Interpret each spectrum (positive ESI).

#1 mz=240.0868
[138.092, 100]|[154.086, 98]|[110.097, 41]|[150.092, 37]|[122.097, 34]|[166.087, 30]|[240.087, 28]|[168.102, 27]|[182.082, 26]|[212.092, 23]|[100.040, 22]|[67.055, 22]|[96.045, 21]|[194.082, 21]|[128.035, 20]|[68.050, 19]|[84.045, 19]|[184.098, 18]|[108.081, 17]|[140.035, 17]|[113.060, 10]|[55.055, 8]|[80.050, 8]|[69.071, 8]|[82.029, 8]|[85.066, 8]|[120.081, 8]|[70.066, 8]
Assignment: Composition C11H14NO5+; not identified further. Energy setting: 27.5.
Peak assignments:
m/z 55.055 C4H7+
m/z 67.055 C5H7+
m/z 68.050 C4H6N+
m/z 69.071 C5H9+
m/z 70.066 C4H8N+
m/z 80.050 C5H6N+
m/z 82.029 C4H4NO+
m/z 84.045 C4H6NO+
m/z 85.066 C5H9O+
m/z 96.045 C5H6NO+
m/z 100.040 C4H6NO2+
m/z 108.081 C7H10N+
m/z 110.097 C7H12N+
m/z 113.060 C6H9O2+
m/z 120.081 C8H10N+
m/z 122.097 C8H12N+
m/z 128.035 C5H6NO3+
m/z 138.092 C8H12NO+
m/z 140.035 C6H6NO3+
m/z 150.092 C9H12NO+ (C2H2O4 lost)
m/z 154.086 C8H12NO2+ (C3H2O3 lost)
m/z 166.087 C9H12NO2+ (C2H2O3 lost)
m/z 168.102 C9H14NO2+ (C2O3 lost)
m/z 182.082 C9H12NO3+ (C2H2O2 lost)
m/z 184.098 C9H14NO3+ (C2O2 lost)
m/z 194.082 C10H12NO3+ (CH2O2 lost)
m/z 212.092 C10H14NO4+ (CO lost)
m/z 240.087 precursor

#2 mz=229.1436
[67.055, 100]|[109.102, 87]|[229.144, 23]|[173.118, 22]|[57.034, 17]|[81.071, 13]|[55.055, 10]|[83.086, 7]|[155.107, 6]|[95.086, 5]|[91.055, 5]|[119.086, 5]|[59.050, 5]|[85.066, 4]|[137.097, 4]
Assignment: C12H21O4+; most likely C12H20O4 as [M+H]+. No structure assigned. Energy setting: 27.5.
Peak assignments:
m/z 55.055 C4H7+
m/z 57.034 C3H5O+
m/z 59.050 C3H7O+
m/z 67.055 C5H7+
m/z 81.071 C6H9+
m/z 83.086 C6H11+
m/z 85.066 C5H9O+
m/z 91.055 C7H7+
m/z 95.086 C7H11+
m/z 109.102 C8H13+
m/z 119.086 C9H11+
m/z 137.097 C9H13O+ (C3H8O3 lost)
m/z 155.107 C9H15O2+ (C3H6O2 lost)
m/z 173.118 C9H17O3+ (C3H4O lost)
m/z 229.144 precursor

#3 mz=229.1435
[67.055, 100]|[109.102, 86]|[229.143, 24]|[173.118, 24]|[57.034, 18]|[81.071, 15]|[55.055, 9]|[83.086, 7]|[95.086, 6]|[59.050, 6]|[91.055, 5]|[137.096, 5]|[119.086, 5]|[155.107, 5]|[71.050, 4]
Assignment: C12H21O4+; most likely C12H20O4 as [M+H]+. No structure assigned. Energy setting: 27.5.
Peak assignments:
m/z 55.055 C4H7+
m/z 57.034 C3H5O+
m/z 59.050 C3H7O+
m/z 67.055 C5H7+
m/z 71.050 C4H7O+
m/z 81.071 C6H9+
m/z 83.086 C6H11+
m/z 91.055 C7H7+
m/z 95.086 C7H11+
m/z 109.102 C8H13+
m/z 119.086 C9H11+
m/z 137.096 C9H13O+ (C3H8O3 lost)
m/z 155.107 C9H15O2+ (C3H6O2 lost)
m/z 173.118 C9H17O3+ (C3H4O lost)
m/z 229.143 precursor

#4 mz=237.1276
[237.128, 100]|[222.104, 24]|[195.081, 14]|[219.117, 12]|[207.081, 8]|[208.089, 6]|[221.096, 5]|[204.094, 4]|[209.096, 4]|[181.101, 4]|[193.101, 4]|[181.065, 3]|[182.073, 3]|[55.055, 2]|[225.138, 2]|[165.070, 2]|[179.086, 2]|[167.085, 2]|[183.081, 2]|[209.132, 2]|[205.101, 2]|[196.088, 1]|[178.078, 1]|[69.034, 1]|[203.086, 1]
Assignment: Composition C17H17O+; not identified further. Energy setting: 27.5.
Peak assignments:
m/z 55.055 C4H7+
m/z 69.034 C4H5O+
m/z 165.070 C13H9+ (C4H8O lost)
m/z 167.085 C13H11+ (C4H6O lost)
m/z 179.086 C14H11+ (C3H6O lost)
m/z 181.065 C13H9O+ (C4H8 lost)
m/z 181.101 C14H13+ (C3H4O lost)
m/z 182.073 C13H10O+•
m/z 183.081 C13H11O+ (C4H6 lost)
m/z 193.101 C15H13+ (C2H4O lost)
m/z 195.081 C14H11O+ (C3H6 lost)
m/z 203.086 C16H11+ (CH6O lost)
m/z 204.094 C16H12+•
m/z 205.101 C16H13+ (CH4O lost)
m/z 207.081 C15H11O+ (C2H6 lost)
m/z 208.089 C15H12O+•
m/z 209.096 C15H13O+ (C2H4 lost)
m/z 209.132 C16H17+ (CO lost)
m/z 219.117 C17H15+ (H2O lost)
m/z 221.096 C16H13O+ (CH4 lost)
m/z 222.104 C16H14O+•
m/z 237.128 precursor

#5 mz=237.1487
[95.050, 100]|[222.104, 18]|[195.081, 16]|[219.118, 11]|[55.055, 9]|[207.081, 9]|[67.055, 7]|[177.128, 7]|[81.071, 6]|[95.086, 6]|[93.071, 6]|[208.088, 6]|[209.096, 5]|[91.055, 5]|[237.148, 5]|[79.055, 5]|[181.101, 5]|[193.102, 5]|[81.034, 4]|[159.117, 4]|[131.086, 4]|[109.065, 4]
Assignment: Composition C14H21O3+; not identified further. Energy setting: 27.5.
Peak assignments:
m/z 55.055 C4H7+
m/z 67.055 C5H7+
m/z 79.055 C6H7+
m/z 81.034 C5H5O+
m/z 81.071 C6H9+
m/z 91.055 C7H7+
m/z 93.071 C7H9+
m/z 95.050 C6H7O+
m/z 95.086 C7H11+
m/z 109.065 C7H9O+
m/z 131.086 C10H11+
m/z 159.117 C12H15+ (C2H6O3 lost)
m/z 177.128 C12H17O+ (C2H4O2 lost)
m/z 237.148 precursor

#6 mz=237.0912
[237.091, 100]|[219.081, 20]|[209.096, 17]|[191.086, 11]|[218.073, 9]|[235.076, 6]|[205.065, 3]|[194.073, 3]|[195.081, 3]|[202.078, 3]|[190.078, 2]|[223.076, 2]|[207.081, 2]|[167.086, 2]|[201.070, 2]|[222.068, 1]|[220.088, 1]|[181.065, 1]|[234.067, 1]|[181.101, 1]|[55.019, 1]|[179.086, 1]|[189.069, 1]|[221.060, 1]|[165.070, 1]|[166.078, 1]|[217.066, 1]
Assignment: Composition C16H13O2+; not identified further. Energy setting: 27.5.
Peak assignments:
m/z 55.019 C3H3O+
m/z 165.070 C13H9+ (C3H4O2 lost)
m/z 167.086 C13H11+ (C3H2O2 lost)
m/z 179.086 C14H11+ (C2H2O2 lost)
m/z 181.065 C13H9O+ (C3H4O lost)
m/z 181.101 C14H13+ (C2O2 lost)
m/z 189.069 C15H9+ (CH4O2 lost)
m/z 190.078 C15H10+•
m/z 191.086 C15H11+ (CH2O2 lost)
m/z 194.073 C14H10O+•
m/z 195.081 C14H11O+ (C2H2O lost)
m/z 201.070 C16H9+ (2 H2O lost)
m/z 202.078 C16H10+•
m/z 205.065 C15H9O+ (CH4O lost)
m/z 207.081 C15H11O+ (CH2O lost)
m/z 209.096 C15H13O+ (CO lost)
m/z 218.073 C16H10O+•
m/z 219.081 C16H11O+ (H2O lost)
m/z 221.060 C15H9O2+ (CH4 lost)
m/z 223.076 C15H11O2+ (CH2 lost)
m/z 237.091 precursor

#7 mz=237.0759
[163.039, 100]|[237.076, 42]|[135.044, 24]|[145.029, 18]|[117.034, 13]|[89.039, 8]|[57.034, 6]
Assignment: Composition C12H13O5+; not identified further. Energy setting: 27.5.
Peak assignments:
m/z 57.034 C3H5O+
m/z 89.039 C7H5+
m/z 117.034 C8H5O+
m/z 135.044 C8H7O2+
m/z 145.029 C9H5O2+ (C3H8O3 lost)
m/z 163.039 C9H7O3+ (C3H6O2 lost)
m/z 237.076 precursor
Chance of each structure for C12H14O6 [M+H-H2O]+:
O=C(C=Cc1ccc(O)c(O)c1)OCC(O)CO (0.19)
O=C(C=Cc1ccc(O)c(O)c1)OC(CO)CO (0.04)
something else (0.77)

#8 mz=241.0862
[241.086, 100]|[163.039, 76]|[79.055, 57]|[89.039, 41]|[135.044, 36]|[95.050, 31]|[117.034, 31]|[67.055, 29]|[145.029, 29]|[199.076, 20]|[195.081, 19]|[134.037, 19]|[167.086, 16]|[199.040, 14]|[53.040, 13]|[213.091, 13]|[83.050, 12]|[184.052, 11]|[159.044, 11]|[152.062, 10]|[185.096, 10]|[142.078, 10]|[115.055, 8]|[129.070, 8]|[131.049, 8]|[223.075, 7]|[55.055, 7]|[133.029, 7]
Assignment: Composition C15H13O3+; not identified further. Energy setting: 27.5.
Peak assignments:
m/z 53.040 C4H5+
m/z 55.055 C4H7+
m/z 67.055 C5H7+
m/z 79.055 C6H7+
m/z 83.050 C5H7O+
m/z 89.039 C7H5+
m/z 95.050 C6H7O+
m/z 115.055 C9H7+
m/z 117.034 C8H5O+
m/z 129.070 C10H9+
m/z 131.049 C9H7O+
m/z 133.029 C8H5O2+
m/z 134.037 C8H6O2+•
m/z 135.044 C8H7O2+
m/z 142.078 C11H10+•
m/z 145.029 C9H5O2+ (C6H8O lost)
m/z 152.062 C12H8+•
m/z 159.044 C10H7O2+ (C5H6O lost)
m/z 163.039 C9H7O3+ (C6H6 lost)
m/z 167.086 C13H11+ (C2H2O3 lost)
m/z 184.052 C12H8O2+•
m/z 185.096 C13H13O+ (C2O2 lost)
m/z 195.081 C14H11O+ (CH2O2 lost)
m/z 199.040 C12H7O3+ (C3H6 lost)
m/z 199.076 C13H11O2+ (C2H2O lost)
m/z 213.091 C14H13O2+ (CO lost)
m/z 241.086 precursor

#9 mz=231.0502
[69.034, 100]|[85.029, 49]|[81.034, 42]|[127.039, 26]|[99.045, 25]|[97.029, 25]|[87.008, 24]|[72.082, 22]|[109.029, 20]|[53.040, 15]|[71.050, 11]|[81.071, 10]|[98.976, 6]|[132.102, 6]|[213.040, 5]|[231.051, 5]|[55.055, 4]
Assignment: Composition C9H11O7+; not identified further. Energy setting: 27.5.
Peak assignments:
m/z 53.040 C4H5+
m/z 55.055 C4H7+
m/z 69.034 C4H5O+
m/z 71.050 C4H7O+
m/z 81.034 C5H5O+
m/z 81.071 C6H9+
m/z 85.029 C4H5O2+
m/z 87.008 C3H3O3+
m/z 97.029 C5H5O2+
m/z 99.045 C5H7O2+
m/z 109.029 C6H5O2+
m/z 127.039 C6H7O3+
m/z 213.040 C9H9O6+ (H2O lost)
m/z 231.051 precursor
Chance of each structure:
O=C(O)CC(=O)OCC1OC(O)C(O)C(O)C1O as [M+H-2H2O]+ (0.44)
O=C1CC(=O)OC2C(O)C(O)OC(CO1)C2O as [M+H-H2O]+ (0.05)
something else (0.51)

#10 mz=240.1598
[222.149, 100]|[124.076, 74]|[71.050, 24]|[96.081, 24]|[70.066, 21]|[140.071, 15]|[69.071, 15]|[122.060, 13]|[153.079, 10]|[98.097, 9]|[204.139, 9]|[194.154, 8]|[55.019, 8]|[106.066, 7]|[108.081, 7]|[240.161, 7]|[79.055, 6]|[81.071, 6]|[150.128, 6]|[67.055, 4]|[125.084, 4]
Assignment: C13H22NO3+; most likely C13H21NO3 as [M+H]+. No structure assigned. Energy setting: 27.5.
Peak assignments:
m/z 55.019 C3H3O+
m/z 67.055 C5H7+
m/z 69.071 C5H9+
m/z 70.066 C4H8N+
m/z 71.050 C4H7O+
m/z 79.055 C6H7+
m/z 81.071 C6H9+
m/z 96.081 C6H10N+
m/z 98.097 C6H12N+
m/z 106.066 C7H8N+
m/z 108.081 C7H10N+
m/z 122.060 C7H8NO+
m/z 124.076 C7H10NO+
m/z 140.071 C7H10NO2+
m/z 150.128 C10H16N+ (C3H6O3 lost)
m/z 153.079 C8H11NO2+•
m/z 194.154 C12H20NO+ (CH2O2 lost)
m/z 204.139 C13H18NO+ (2 H2O lost)
m/z 222.149 C13H20NO2+ (H2O lost)
m/z 240.161 precursor

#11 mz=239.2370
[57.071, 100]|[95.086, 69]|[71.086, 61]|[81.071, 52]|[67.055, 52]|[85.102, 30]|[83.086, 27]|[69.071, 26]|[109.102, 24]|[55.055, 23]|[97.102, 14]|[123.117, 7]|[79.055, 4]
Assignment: Composition C16H31O+; not identified further. Energy setting: 27.5.
Peak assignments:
m/z 55.055 C4H7+
m/z 57.071 C4H9+
m/z 67.055 C5H7+
m/z 69.071 C5H9+
m/z 71.086 C5H11+
m/z 79.055 C6H7+
m/z 81.071 C6H9+
m/z 83.086 C6H11+
m/z 85.102 C6H13+
m/z 95.086 C7H11+
m/z 97.102 C7H13+
m/z 109.102 C8H13+
m/z 123.117 C9H15+

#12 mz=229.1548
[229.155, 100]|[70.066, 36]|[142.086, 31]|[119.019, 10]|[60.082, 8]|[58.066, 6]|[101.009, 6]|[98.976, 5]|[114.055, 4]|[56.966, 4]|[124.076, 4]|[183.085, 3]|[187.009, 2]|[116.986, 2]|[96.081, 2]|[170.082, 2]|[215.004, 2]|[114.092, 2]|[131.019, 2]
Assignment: Composition C11H21N2O3+; not identified further. Class: Carboxylic acids and derivatives. Energy setting: 27.5.
Peak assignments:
m/z 58.066 C3H8N+
m/z 60.082 C3H10N+
m/z 70.066 C4H8N+
m/z 96.081 C6H10N+
m/z 114.055 C5H8NO2+
m/z 114.092 C6H12NO+
m/z 124.076 C7H10NO+
m/z 142.086 C7H12NO2+ (C4H9NO lost)
m/z 170.082 C8H12NO3+ (C3H9N lost)
m/z 229.155 precursor
Chance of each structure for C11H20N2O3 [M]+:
Tmap, CC(C(=O)N1CCCC1C(=O)[O-])[N+](C)(C)C (0.30)
something else (0.70)

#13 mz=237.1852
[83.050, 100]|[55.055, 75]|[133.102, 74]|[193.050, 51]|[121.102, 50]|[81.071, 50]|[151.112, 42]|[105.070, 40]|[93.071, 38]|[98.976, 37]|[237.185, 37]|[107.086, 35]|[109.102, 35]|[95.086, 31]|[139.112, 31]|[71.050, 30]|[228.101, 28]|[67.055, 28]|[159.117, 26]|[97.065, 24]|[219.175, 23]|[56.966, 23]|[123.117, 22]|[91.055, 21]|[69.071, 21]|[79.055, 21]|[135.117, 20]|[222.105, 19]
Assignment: Composition C15H25O2+; not identified further. Energy setting: 27.5.
Peak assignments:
m/z 55.055 C4H7+
m/z 67.055 C5H7+
m/z 69.071 C5H9+
m/z 71.050 C4H7O+
m/z 79.055 C6H7+
m/z 81.071 C6H9+
m/z 83.050 C5H7O+
m/z 91.055 C7H7+
m/z 93.071 C7H9+
m/z 95.086 C7H11+
m/z 97.065 C6H9O+
m/z 105.070 C8H9+
m/z 107.086 C8H11+
m/z 109.102 C8H13+
m/z 121.102 C9H13+
m/z 123.117 C9H15+
m/z 133.102 C10H13+
m/z 135.117 C10H15+
m/z 139.112 C9H15O+ (C6H10O lost)
m/z 151.112 C10H15O+ (C5H10O lost)
m/z 159.117 C12H15+ (C3H10O2 lost)
m/z 219.175 C15H23O+ (H2O lost)
m/z 237.185 precursor

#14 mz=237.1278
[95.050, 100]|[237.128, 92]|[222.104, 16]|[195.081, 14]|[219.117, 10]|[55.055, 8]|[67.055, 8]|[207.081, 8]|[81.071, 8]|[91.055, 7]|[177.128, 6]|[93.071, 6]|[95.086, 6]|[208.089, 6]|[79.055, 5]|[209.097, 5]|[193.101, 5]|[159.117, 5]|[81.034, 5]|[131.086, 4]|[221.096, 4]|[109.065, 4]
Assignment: Composition C17H17O+; not identified further. Energy setting: 27.5.
Peak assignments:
m/z 55.055 C4H7+
m/z 67.055 C5H7+
m/z 79.055 C6H7+
m/z 81.034 C5H5O+
m/z 81.071 C6H9+
m/z 91.055 C7H7+
m/z 93.071 C7H9+
m/z 95.050 C6H7O+
m/z 95.086 C7H11+
m/z 109.065 C7H9O+
m/z 131.086 C10H11+
m/z 193.101 C15H13+ (C2H4O lost)
m/z 195.081 C14H11O+ (C3H6 lost)
m/z 207.081 C15H11O+ (C2H6 lost)
m/z 209.097 C15H13O+ (C2H4 lost)
m/z 219.117 C17H15+ (H2O lost)
m/z 221.096 C16H13O+ (CH4 lost)
m/z 222.104 C16H14O+•
m/z 237.128 precursor

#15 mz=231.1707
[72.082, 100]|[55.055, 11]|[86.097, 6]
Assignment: C11H23N2O3+; most likely C11H22N2O3 as [M+H]+. No structure assigned. Energy setting: 27.5.
Peak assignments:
m/z 55.055 C4H7+
m/z 72.082 C4H10N+
m/z 86.097 C5H12N+
Chance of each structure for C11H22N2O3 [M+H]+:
Valylleucine, CC(C)CC(NC(=O)C(N)C(C)C)C(=O)O (0.08)
ValylIsoleucine, CCC(C)C(NC(=O)C(N)C(C)C)C(=O)O (0.05)
something else (0.87)

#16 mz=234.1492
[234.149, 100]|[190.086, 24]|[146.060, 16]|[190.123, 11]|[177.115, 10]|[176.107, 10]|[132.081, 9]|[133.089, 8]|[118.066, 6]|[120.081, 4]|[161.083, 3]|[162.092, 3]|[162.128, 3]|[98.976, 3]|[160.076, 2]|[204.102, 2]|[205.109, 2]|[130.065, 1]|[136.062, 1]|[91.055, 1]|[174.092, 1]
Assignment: Composition C14H20NO2+; not identified further. Energy setting: 27.5.
Peak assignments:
m/z 91.055 C7H7+
m/z 118.066 C8H8N+
m/z 120.081 C8H10N+
m/z 130.065 C9H8N+
m/z 132.081 C9H10N+
m/z 146.060 C9H8NO+ (C5H12O lost)
m/z 160.076 C10H10NO+ (C4H10O lost)
m/z 161.083 C10H11NO+•
m/z 162.092 C10H12NO+ (C4H8O lost)
m/z 162.128 C11H16N+ (C3H4O2 lost)
m/z 174.092 C11H12NO+ (C3H8O lost)
m/z 176.107 C11H14NO+ (C3H6O lost)
m/z 177.115 C11H15NO+•
m/z 190.086 C11H12NO2+ (C3H8 lost)
m/z 190.123 C12H16NO+ (C2H4O lost)
m/z 204.102 C12H14NO2+ (C2H6 lost)
m/z 234.149 precursor

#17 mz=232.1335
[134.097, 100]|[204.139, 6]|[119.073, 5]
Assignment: Composition C14H18NO2+; not identified further. Energy setting: 27.5.
Peak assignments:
m/z 134.097 C9H12N+ (C5H6O2 lost)
m/z 204.139 C13H18NO+ (CO lost)
Chance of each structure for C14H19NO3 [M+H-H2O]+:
2-[methyl(2-methylpropanoyl)amino]-3-phenylpropanoic acid, CC(C)C(=O)N(C)C(Cc1ccccc1)C(=O)O (0.13)
2-[butanoyl(methyl)amino]-3-phenylpropanoic acid, CCCC(=O)N(C)C(Cc1ccccc1)C(=O)O (0.05)
something else (0.82)

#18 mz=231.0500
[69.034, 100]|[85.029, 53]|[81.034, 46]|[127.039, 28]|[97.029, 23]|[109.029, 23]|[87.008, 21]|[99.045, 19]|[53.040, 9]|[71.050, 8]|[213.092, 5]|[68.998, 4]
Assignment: Composition C9H11O7+; not identified further. Energy setting: 27.5.
Peak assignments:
m/z 53.040 C4H5+
m/z 68.998 C3HO2+
m/z 69.034 C4H5O+
m/z 71.050 C4H7O+
m/z 81.034 C5H5O+
m/z 85.029 C4H5O2+
m/z 87.008 C3H3O3+
m/z 97.029 C5H5O2+
m/z 99.045 C5H7O2+
m/z 109.029 C6H5O2+
m/z 127.039 C6H7O3+
Chance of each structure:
O=C(O)CC(=O)OCC1OC(O)C(O)C(O)C1O as [M+H-2H2O]+ (0.44)
O=C1CC(=O)OC2C(O)C(O)OC(CO1)C2O as [M+H-H2O]+ (0.05)
something else (0.51)

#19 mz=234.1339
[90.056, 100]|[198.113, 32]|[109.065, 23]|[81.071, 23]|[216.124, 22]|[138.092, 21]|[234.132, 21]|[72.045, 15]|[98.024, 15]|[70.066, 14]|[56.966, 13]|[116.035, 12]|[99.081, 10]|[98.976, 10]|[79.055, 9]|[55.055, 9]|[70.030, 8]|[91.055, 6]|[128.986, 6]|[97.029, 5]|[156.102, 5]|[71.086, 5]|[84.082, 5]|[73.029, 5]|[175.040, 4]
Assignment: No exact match. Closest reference: pantothenic acid, CC(C)(CO)C(O)C(=O)NCCC(=O)O ([M+H]+ 220.1179), shifted by +14.0157 (+CH2). Formula C10H19NO5, [M+H]+. The formula is firmer than the structure. Energy setting: 27.5.
Peak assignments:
m/z 55.055 C4H7+
m/z 70.030 C3H4NO+
m/z 71.086 C5H11+
m/z 72.045 C3H6NO+
m/z 73.029 C3H5O2+
m/z 79.055 C6H7+
m/z 81.071 C6H9+
m/z 90.056 C3H8NO2+
m/z 98.024 C4H4NO2+
m/z 99.081 C6H11O+
m/z 109.065 C7H9O+
m/z 116.035 C4H6NO3+
m/z 138.092 C8H12NO+ (C2H8O4 lost)
m/z 156.102 C8H14NO2+ (C2H6O3 lost)
m/z 198.113 C10H16NO3+ (2 H2O lost)
m/z 216.124 C10H18NO4+ (H2O lost)
m/z 234.132 precursor

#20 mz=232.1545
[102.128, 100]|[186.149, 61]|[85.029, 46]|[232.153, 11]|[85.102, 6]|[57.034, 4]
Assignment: Composition C11H22NO4+; not identified further. Energy setting: 27.5.
Peak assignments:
m/z 57.034 C3H5O+
m/z 85.029 C4H5O2+
m/z 85.102 C6H13+
m/z 102.128 C6H16N+
m/z 186.149 C10H20NO2+ (CH2O2 lost)
m/z 232.153 precursor

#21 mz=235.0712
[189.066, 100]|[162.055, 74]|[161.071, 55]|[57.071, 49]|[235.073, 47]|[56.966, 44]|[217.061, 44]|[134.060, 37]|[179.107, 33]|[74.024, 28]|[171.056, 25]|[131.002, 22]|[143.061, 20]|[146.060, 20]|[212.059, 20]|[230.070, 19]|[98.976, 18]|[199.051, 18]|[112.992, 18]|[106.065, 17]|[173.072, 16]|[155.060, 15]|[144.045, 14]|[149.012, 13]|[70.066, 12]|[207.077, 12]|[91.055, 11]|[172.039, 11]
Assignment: Composition C11H11N2O4+; not identified further. Energy setting: 27.5.
Peak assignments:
m/z 74.024 C2H4NO2+
m/z 91.055 C7H7+
m/z 106.065 C7H8N+
m/z 134.060 C8H8NO+
m/z 143.061 C9H7N2+ (C2H4O4 lost)
m/z 144.045 C9H6NO+ (C2H5NO3 lost)
m/z 146.060 C9H8NO+ (C2H3NO3 lost)
m/z 155.060 C10H7N2+ (CH4O4 lost)
m/z 161.071 C9H9N2O+ (C2H2O3 lost)
m/z 162.055 C9H8NO2+ (C2H3NO2 lost)
m/z 171.056 C10H7N2O+ (CH2O2 + H2O lost)
m/z 172.039 C10H6NO2+ (CH5NO2 lost)
m/z 173.072 C10H9N2O+ (CH2O3 lost)
m/z 189.066 C10H9N2O2+ (CH2O2 lost)
m/z 199.051 C11H7N2O2+ (2 H2O lost)
m/z 207.077 C10H11N2O3+ (CO lost)
m/z 217.061 C11H9N2O3+ (H2O lost)
m/z 235.073 precursor

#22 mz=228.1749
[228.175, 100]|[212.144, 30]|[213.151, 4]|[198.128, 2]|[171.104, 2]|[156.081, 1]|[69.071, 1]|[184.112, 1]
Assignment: C16H22N+; most likely C16H21N as [M+H]+. No structure assigned. Class: Quinolines and derivatives. Energy setting: 27.5.
Peak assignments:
m/z 69.071 C5H9+
m/z 156.081 C11H10N+ (C5H12 lost)
m/z 184.112 C13H14N+ (C3H8 lost)
m/z 198.128 C14H16N+ (C2H6 lost)
m/z 212.144 C15H18N+ (CH4 lost)
m/z 213.151 C15H19N+•
m/z 228.175 precursor

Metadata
Species named by the depositors: Juncus setchuensis
Instrument: Q Exactive
Project: Reference metabolome of Juncus setchuensis, several tissues, redundant spectra removed
